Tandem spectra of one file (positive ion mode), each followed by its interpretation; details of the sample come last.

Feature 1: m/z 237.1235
70.0658(0.07) "C4H8N+" / 72.0815(0.12) "C4H10N+" / 84.0451(0.07) "C4H6NO+" / 84.0814(0.13) "C5H10N+" / 86.0970(0.07) "C5H12N+" / 120.0811(1.00) "C8H10N+" / 123.0554(0.19) "C6H7N2O+" / 129.1027(0.04) / 148.1127(0.03) / 166.0493(0.03) / 237.1239(0.58) "precursor"
Ion C12H17N2O3+, likely [M+H]+ of C12H16N2O3; structure open. Confidence 0.91. Observed at 0.6 min.

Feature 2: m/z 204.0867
84.0451(0.16) "C4H6NO+" / 84.0815(0.03) / 86.0969(0.03) / 96.0449(0.09) "C5H6NO+" / 97.0290(0.03) / 98.0605(0.07) "C5H8NO+" / 109.0287(0.03) / 126.0552(0.37) "C6H8NO2+ (loss of C2H6O3)" / 138.0551(1.00) "C7H8NO2+ (loss of CH6O3)" / 144.0657(0.29) "C6H10NO3+ (loss of C2H4O2)" / 158.1180(0.04) / 168.0657(0.11) "C8H10NO3+ (loss of 2 H2O)" / 176.0710(0.03) / 186.0764(0.05) "C8H12NO4+ (loss of H2O)"
Composition C8H14NO5+; not identified further. Likely class: Organooxygen compounds. Confidence 1.00. Observed at 0.6 min.

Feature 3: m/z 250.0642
70.0658(0.03) / 84.0813(0.03) / 92.0502(0.08) "C6H6N+" / 95.0609(0.84) "C5H7N2+" / 104.0532(0.03) / 108.0448(0.18) "C6H6NO+" / 156.0116(0.46) "C6H6NO2S+ (loss of C5H6N2)" / 157.0068(0.20) "C5H5N2O2S+ (loss of C6H7N)" / 184.0871(0.12) "C11H10N3+ (loss of H2O2S)" / 204.1383(0.03) / 250.0647(1.00) "precursor"
Composition C11H12N3O2S+; not identified further. Likely class: Benzene and substituted derivatives. Confidence 1.00. Observed at 0.6 min.

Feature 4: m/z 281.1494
72.0815(0.41) "C4H10N+" / 84.0450(0.06) "C4H6NO+" / 84.0815(0.13) "C5H10N+" / 114.0918(0.10) "C6H12NO+" / 119.0494(0.06) "C8H7O+" / 134.0606(0.08) "C8H8NO+" / 136.0759(0.83) "C8H10NO+" / 182.0811(0.07) "C9H12NO3+ (loss of C5H9NO)" / 204.0665(0.05) "C11H10NO3+ (loss of C3H11NO)" / 222.0768(0.09) "C11H12NO4+ (loss of C3H9N)" / 235.1444(0.16) "C13H19N2O2+ (loss of CH2O2)" / 258.0061(0.07) / 263.1037(0.09) / 281.1503(1.00) "precursor"
Ion C14H21N2O4+, likely [M+H]+ of C14H20N2O4; structure open. Likely class: Carboxylic acids and derivatives. Confidence 0.94. Observed at 0.6 min.
Structure candidates for C14H20N2O4 [M+H]+, most likely first: Val-Tyr, CC(C)C(N)C(=O)NC(Cc1ccc(O)cc1)C(=O)O 0.17 | Tyrosyl-Valine, CC(C)C(NC(=O)C(N)Cc1ccc(O)cc1)C(=O)O 0.04 | something else 0.79

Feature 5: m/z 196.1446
85.0654(0.03) / 95.0610(1.00) "C5H7N2+" / 112.0873(0.60) "C5H10N3+ (loss of C5H8O)" / 136.0394(0.05) / 178.0495(0.13) / 178.1341(0.18) "C10H16N3+ (loss of H2O)" / 196.1447(0.58) "precursor"
Ion C10H18N3O+, likely [M+H]+ of C10H17N3O; structure open. Likely class: Fatty Acyls. Confidence 0.98. Observed at 0.7 min.

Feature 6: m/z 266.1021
83.0497(0.13) "C5H7O+" / 95.0497(0.10) "C6H7O+" / 152.0346(0.13) "C7H6NO3+" / 153.0423(0.15) "C7H7NO3+•" / 174.0553(0.11) "C10H8NO2+ (loss of C3H8O3)" / 188.0704(0.12) "C11H10NO2+ (loss of C2H6O3)" / 202.0498(0.30) "C11H8NO3+ (loss of C2H8O2)" / 202.0856(0.13) "C12H12NO2+ (loss of CH2O2 + H2O)" / 212.0709(0.10) "C13H10NO2+ (loss of 3 H2O)" / 220.0605(0.28) "C11H10NO4+ (loss of C2H6O)" / 230.0812(0.25) "C13H12NO3+ (loss of 2 H2O)" / 248.0553(0.27) / 248.0918(0.77) "C13H14NO4+ (loss of H2O)" / 266.1031(1.00) "precursor"
Composition C13H16NO5+; not identified further. Confidence 0.99. Observed at 0.7 min.

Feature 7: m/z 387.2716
60.0563(0.10) / 70.0659(0.52) "C4H8N+" / 72.0815(0.11) "C4H10N+" / 84.0815(0.15) "C5H10N+" / 86.0970(0.13) "C5H12N+" / 108.0449(0.12) "C6H6NO+" / 112.0871(0.12) "C5H10N3+" / 116.0712(0.10) "C5H10NO2+" / 156.0116(0.47) / 169.1332(0.13) "C9H17N2O+" / 211.1557(0.19) "C10H19N4O+" / 233.0590(0.10) / 274.1864(0.14) / 387.2715(1.00) "precursor"
Ion C17H35N6O4+, likely [M+H]+ of C17H34N6O4; structure open. Confidence 0.99. Observed at 0.7 min.
Structure candidates for C17H34N6O4 [M+H]+, most likely first: Arg-Val-Ile, CCC(C)C(NC(=O)C(NC(=O)C(N)CCCN=C(N)N)C(C)C)C(=O)O 0.18 | something else 0.82

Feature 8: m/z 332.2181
72.0815(0.45) "C4H10N+" / 84.0815(0.10) "C5H10N+" / 86.0971(1.00) "C5H12N+" / 90.0553(0.05) "C3H8NO2+" / 110.0719(0.07) "C5H8N3+" / 152.0821(0.06) "C7H10N3O+" / 185.1652(0.53) "C10H21N2O+" / 187.1265(0.06) / 199.1801(0.06) "C11H23N2O+" / 213.1603(0.22) "C11H21N2O2+" / 215.1397(0.16) "C10H19N2O3+" / 227.1767(0.05) "C12H23N2O2+" / 243.1337(0.05) "C11H19N2O4+ (loss of C4H11NO)" / 286.1839(0.13)
Ion C15H30N3O5+, likely [M+H]+ of C15H29N3O5; structure open. Confidence 0.96. Observed at 0.7 min.
Structure candidates for C15H29N3O5 [M+H]+, most likely first: Leu-Val-Thr, CC(C)CC(N)C(=O)NC(C(=O)NC(C(=O)O)C(C)O)C(C)C 0.09 | Ile-Val-Thr, CCC(C)C(N)C(=O)NC(C(=O)NC(C(=O)O)C(C)O)C(C)C 0.03 | something else 0.88

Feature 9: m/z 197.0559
84.0450(0.04) / 86.0969(0.05) / 95.0609(0.18) "C5H7N2+" / 96.0641(0.05) / 108.0448(0.16) "C6H6NO+ (loss of C2H3NO3)" / 112.0873(0.11) / 136.0394(0.42) "C7H6NO2+ (loss of CH3NO2)" / 154.0499(0.06) "C7H8NO3+ (loss of HNCO)" / 162.0189(0.17) / 167.0813(0.04) / 179.0452(1.00) "C8H7N2O3+ (loss of H2O)" / 179.0813(0.16) / 179.1175(0.04) / 197.0557(0.68) "precursor"
Ion C8H9N2O4+, likely [M+H]+ of C8H8N2O4; structure open. Confidence 0.84. Observed at 0.7 min.
Structure candidates for C8H8N2O4 [M+H]+, most likely first: 5-(carbamoylamino)-2-hydroxybenzoic acid, NC(=O)Nc1ccc(O)c(C(=O)O)c1 0.53 | 3-(6-methyl-2,4-dioxo-1H-pyrimidin-5-yl)prop-2-enoic acid, Cc1[nH]c(=O)[nH]c(=O)c1C=CC(=O)O 0.05 | something else 0.42

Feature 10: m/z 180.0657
84.0813(0.04) / 106.0654(0.09) "C7H8N+ (loss of C2H2O3)" / 110.0714(0.03) / 134.0600(0.10) "C8H8NO+ (loss of CH2O2)" / 135.0669(0.04) / 138.0660(0.02) / 149.0462(0.05) / 151.0616(0.04) / 152.0708(0.02) / 152.0822(0.03) / 152.0941(0.03) / 162.0550(0.59) "C9H8NO2+ (loss of H2O)" / 163.0758(0.02) / 180.0658(1.00) "precursor"
Composition C9H10NO3+; not identified further. May be an in-source fragment. Confidence 1.00. Observed at 0.7 min.

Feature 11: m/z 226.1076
55.0550(0.07) / 73.0655(0.14) "C4H9O+" / 135.0312(0.10) / 136.0395(0.21) "C7H6NO2+ (loss of C4H10O2)" / 152.0342(0.06) / 153.0422(1.00) "C7H7NO3+•" / 154.0500(0.39) "C7H8NO3+ (loss of C4H8O)" / 162.0551(0.18) "C9H8NO2+ (loss of C2H8O2)" / 162.0910(0.03) / 180.0657(0.75) "C9H10NO3+ (loss of C2H6O)" / 190.0863(0.56) "C11H12NO2+ (loss of 2 H2O)" / 208.0599(0.05) / 208.0969(0.77) "C11H14NO3+ (loss of H2O)" / 226.1069(0.60) "precursor"
Level 3: related to the [M+H]+ ion of a known compound, CC(CC(=O)O)Nc1cc(C(=O)O)ccc1O, with +H2 -O (-13.9793 Da). That gives C11H15NO4 ([M+H]+). The link is tentative. Observed at 0.7 min.

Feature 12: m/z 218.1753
71.0861(0.06) "C5H11+" / 84.0814(0.05) "C5H10N+" / 85.0655(0.16) "C5H9O+" / 85.0697(0.02) / 88.1125(0.03) "C5H14N+" / 114.0557(0.06) "C5H8NO2+" / 120.0813(0.04) "C8H10N+ (loss of C3H14O3)" / 129.1026(0.03) / 148.0975(0.05) "C6H14NO3+ (loss of C5H10)" / 172.0427(0.06) / 172.1698(0.33) "C10H22NO+ (loss of CH2O2)" / 190.0508(0.03) / 200.1990(0.03) / 218.1753(1.00) "precursor"
Best ion formula, uncertain: C11H24NO3+. Confidence 0.86. Observed at 0.8 min.

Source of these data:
Sample origin: Homo sapiens
Mass spectrometer: Q Exactive
Sample: method: C18 reverse phase, ESI positive, Q Exactive; treatment: anti-inflammatory diet; time: visit T3; clinical group: rheumatoid arthritis; extract: methanol-water (1:1); material: feces
Data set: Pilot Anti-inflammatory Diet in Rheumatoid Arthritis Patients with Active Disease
Keywords: rheumatoid arthritis, diet
